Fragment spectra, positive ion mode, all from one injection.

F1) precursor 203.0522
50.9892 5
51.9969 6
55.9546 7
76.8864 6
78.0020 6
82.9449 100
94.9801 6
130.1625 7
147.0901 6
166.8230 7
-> No confident match or formula. Retention 1.5 min.

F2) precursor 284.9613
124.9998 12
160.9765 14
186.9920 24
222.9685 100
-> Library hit: Tris(2-chloroethyl) phosphate; C6H12Cl3O4P; [M+H]+; O=P(OCCCl)(OCCCl)OCCCl. Class: Organic phosphoric acids and derivatives. Retention 1.6 min.

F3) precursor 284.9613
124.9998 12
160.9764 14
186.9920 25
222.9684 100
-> [M+H]+, C6H12Cl3O4P, O=P(OCCCl)(OCCCl)OCCCl, Tris(2-chloroethyl) phosphate [level 2]. Retention 1.7 min.

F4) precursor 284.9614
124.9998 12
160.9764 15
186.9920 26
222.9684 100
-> Putatively Tris(2-chloroethyl) phosphate (C6H12Cl3O4P, [M+H]+): O=P(OCCCl)(OCCCl)OCCCl. Retention 1.7 min.

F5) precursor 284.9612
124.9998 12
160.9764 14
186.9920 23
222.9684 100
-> [M+H]+, C6H12Cl3O4P, O=P(OCCCl)(OCCCl)OCCCl, Tris(2-chloroethyl) phosphate [level 2]. Compound class: Organic acids and derivatives / Organic phosphoric acids and derivatives. Retention 1.8 min.

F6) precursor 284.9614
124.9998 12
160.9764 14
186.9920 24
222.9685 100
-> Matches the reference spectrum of Tris(2-chloroethyl) phosphate. Formula C6H12Cl3O4P, ion [M+H]+, structure O=P(OCCCl)(OCCCl)OCCCl. Retention 1.9 min.

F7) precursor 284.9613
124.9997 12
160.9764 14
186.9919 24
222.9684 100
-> [M+H]+, C6H12Cl3O4P, O=P(OCCCl)(OCCCl)OCCCl, Tris(2-chloroethyl) phosphate [level 2]. Retention 2.0 min.

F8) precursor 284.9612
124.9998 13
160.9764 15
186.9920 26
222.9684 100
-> Tris(2-chloroethyl) phosphate, C6H12Cl3O4P, [M+H]+, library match (level 2). SMILES O=P(OCCCl)(OCCCl)OCCCl. Retention 2.1 min.

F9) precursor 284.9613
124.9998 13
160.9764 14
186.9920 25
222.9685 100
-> Putatively Tris(2-chloroethyl) phosphate (C6H12Cl3O4P, [M+H]+): ClCCOP(=O)(OCCCl)OCCCl. Retention 2.2 min.

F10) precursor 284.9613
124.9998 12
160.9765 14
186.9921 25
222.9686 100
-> Neutral formula C6H12Cl3O4P ([M+H]+); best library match Tris(2-chloroethyl) phosphate, SMILES O=P(OCCCl)(OCCCl)OCCCl. Retention 2.3 min.

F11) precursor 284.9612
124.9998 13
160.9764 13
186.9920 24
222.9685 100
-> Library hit: Tris(2-chloroethyl) phosphate; C6H12Cl3O4P; [M+H]+; O=P(OCCCl)(OCCCl)OCCCl. Retention 2.4 min.

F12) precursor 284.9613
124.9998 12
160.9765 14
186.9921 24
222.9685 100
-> Putatively Tris(2-chloroethyl) phosphate (C6H12Cl3O4P, [M+H]+): O=P(OCCCl)(OCCCl)OCCCl. Retention 2.5 min.

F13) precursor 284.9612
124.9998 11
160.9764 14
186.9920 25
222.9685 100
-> Tris(2-chloroethyl) phosphate, C6H12Cl3O4P, [M+H]+, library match (level 2). SMILES O(CCCl)P(=O)(OCCCl)OCCCl. Retention 2.5 min.

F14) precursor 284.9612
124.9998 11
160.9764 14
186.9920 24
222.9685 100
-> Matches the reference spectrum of Tris(2-chloroethyl) phosphate. Formula C6H12Cl3O4P, ion [M+H]+, structure O=P(OCCCl)(OCCCl)OCCCl. Retention 2.6 min.

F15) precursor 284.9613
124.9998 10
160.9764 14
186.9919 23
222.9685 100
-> Level 2: Tris(2-chloroethyl) phosphate | C6H12Cl3O4P | [M+H]+ | O=P(OCCCl)(OCCCl)OCCCl. Class: Organic phosphoric acids and derivatives. Retention 2.7 min.

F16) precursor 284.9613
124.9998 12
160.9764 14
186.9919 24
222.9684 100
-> Putatively Tris(2-chloroethyl) phosphate (C6H12Cl3O4P, [M+H]+): O=P(OCCCl)(OCCCl)OCCCl. Belongs to Organic acids and derivatives / Organic phosphoric acids and derivatives. Retention 2.8 min.

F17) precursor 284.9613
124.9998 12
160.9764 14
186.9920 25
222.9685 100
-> C6H12Cl3O4P, seen as [M+H]+. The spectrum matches Tris(2-chloroethyl) phosphate, O=P(OCCCl)(OCCCl)OCCCl (MSI level 2). Belongs to Organic acids and derivatives / Organic phosphoric acids and derivatives. Retention 2.9 min.

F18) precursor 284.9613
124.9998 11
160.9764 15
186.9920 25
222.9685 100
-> [M+H]+ of Tris(2-chloroethyl) phosphate (C6H12Cl3O4P); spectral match. O=P(OCCCl)(OCCCl)OCCCl. Retention 3.0 min.

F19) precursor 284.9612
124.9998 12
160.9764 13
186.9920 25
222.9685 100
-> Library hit: Tris(2-chloroethyl) phosphate; C6H12Cl3O4P; [M+H]+; O=P(OCCCl)(OCCCl)OCCCl. (Organic acids and derivatives > Organic phosphoric acids and derivatives). Retention 3.1 min.

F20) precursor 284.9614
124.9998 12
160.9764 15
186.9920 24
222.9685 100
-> [M+H]+, C6H12Cl3O4P, O=P(OCCCl)(OCCCl)OCCCl, Tris(2-chloroethyl) phosphate [level 2]. Compound class: Organic acids and derivatives > Organic phosphoric acids and derivatives. Retention 3.2 min.

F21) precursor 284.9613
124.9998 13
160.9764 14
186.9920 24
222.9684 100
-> [M+H]+, C6H12Cl3O4P, O=P(OCCCl)(OCCCl)OCCCl, Tris(2-chloroethyl) phosphate [level 2]. Retention 3.2 min.

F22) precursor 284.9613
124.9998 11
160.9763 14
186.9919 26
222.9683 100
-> Tris(2-chloroethyl) phosphate, C6H12Cl3O4P, [M+H]+, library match (level 2). SMILES C(CCl)OP(=O)(OCCCl)OCCCl. Retention 3.4 min.

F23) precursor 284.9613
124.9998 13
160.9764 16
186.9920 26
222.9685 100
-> Tris(2-chloroethyl) phosphate, C6H12Cl3O4P, [M+H]+, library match (level 2). SMILES C(CCl)OP(=O)(OCCCl)OCCCl. Compound class: Organic phosphoric acids and derivatives. Retention 3.4 min.

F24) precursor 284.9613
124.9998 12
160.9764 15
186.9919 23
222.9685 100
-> Neutral formula C6H12Cl3O4P ([M+H]+); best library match Tris(2-chloroethyl) phosphate, SMILES O=P(OCCCl)(OCCCl)OCCCl. Retention 3.5 min.

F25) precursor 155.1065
67.0543 12 C5H7+
71.0490 5 C4H7O+
95.0855 9 C7H11+
109.1011 100 C8H13+
111.0804 7 C7H11O+
119.0856 31 C9H11+
137.0960 77 C9H13O+
-> Ion formula C9H15O2+; adduct and structure open. Retention 3.6 min.

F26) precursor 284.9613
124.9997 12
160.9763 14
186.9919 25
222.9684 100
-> [M+H]+, C6H12Cl3O4P, O=P(OCCCl)(OCCCl)OCCCl, Tris(2-chloroethyl) phosphate [level 2]. Retention 3.6 min.

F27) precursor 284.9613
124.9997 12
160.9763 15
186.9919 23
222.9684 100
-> C6H12Cl3O4P, seen as [M+H]+. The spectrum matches Tris(2-chloroethyl) phosphate, O=P(OCCCl)(OCCCl)OCCCl (MSI level 2). (Organic phosphoric acids and derivatives). Retention 3.7 min.

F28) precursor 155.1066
67.0542 13 C5H7+
95.0855 9 C7H11+
109.1011 100 C8H13+
111.0805 5 C7H11O+
119.0855 30 C9H11+
125.0958 6 C8H13O+
137.0959 73 C9H13O+
-> Ion formula C9H15O2+; adduct and structure open. Retention 3.7 min.

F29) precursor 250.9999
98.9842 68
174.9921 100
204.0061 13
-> No annotation. Retention 3.8 min.

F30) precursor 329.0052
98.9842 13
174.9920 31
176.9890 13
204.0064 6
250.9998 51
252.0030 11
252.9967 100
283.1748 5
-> Unassigned. Retention 4.1 min.

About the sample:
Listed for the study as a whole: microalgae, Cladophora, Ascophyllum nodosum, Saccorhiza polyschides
Mass spectrometer: LTQ Orbitrap
Study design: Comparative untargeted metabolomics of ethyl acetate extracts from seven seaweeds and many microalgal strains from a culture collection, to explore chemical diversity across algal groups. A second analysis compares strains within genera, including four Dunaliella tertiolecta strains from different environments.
Strain: CCAP 233-1
Material: microalgal culture extract
Extract: ethyl acetate
Project: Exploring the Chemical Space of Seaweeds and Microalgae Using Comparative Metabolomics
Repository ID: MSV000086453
